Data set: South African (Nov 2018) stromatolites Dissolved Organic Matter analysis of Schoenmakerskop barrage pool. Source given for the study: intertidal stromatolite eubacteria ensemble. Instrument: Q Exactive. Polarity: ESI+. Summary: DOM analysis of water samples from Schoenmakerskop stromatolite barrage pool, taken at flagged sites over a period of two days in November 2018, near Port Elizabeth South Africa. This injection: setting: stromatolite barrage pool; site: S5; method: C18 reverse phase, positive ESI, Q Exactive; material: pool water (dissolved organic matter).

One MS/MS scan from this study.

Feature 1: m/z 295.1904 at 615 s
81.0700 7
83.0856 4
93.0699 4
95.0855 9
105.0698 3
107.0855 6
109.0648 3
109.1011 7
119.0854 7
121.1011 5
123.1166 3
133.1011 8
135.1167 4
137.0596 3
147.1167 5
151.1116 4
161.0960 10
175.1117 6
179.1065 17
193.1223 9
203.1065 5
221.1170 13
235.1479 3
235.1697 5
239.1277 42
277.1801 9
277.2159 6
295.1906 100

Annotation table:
1 (295.1904): The ion is C17H27O4+.
Annotated peaks: 81.0700: C6H9+; 83.0856: C6H11+; 93.0699: C7H9+; 95.0855: C7H11+; 105.0698: C8H9+ loss of C9H18O4; 107.0855: C8H11+ loss of C9H16O4; 109.0648: C7H9O+ loss of C10H18O3; 109.1011: C8H13+ loss of C9H14O4; 119.0854: C9H11+ loss of C8H16O4; 123.1166: C9H15+ loss of C8H12O4; 135.1167: C10H15+ loss of C7H12O4; 137.0596: C8H9O2+ loss of C9H18O2; 147.1167: C11H15+ loss of C6H12O4; 151.1116: C10H15O+ loss of C7H12O3; 161.0960: C11H13O+ loss of C6H14O3; 175.1117: C12H15O+ loss of C5H12O3; 179.1065: C11H15O2+ loss of C6H12O2; 193.1223: C12H17O2+ loss of C5H10O2; 221.1170: C13H17O3+ loss of C4H10O; 235.1697: C15H23O2+ loss of C2H4O2; 239.1277: C13H19O4+ loss of C4H8; 277.1801: C17H25O3+ loss of H2O; 295.1906: C17H27O4+ precursor
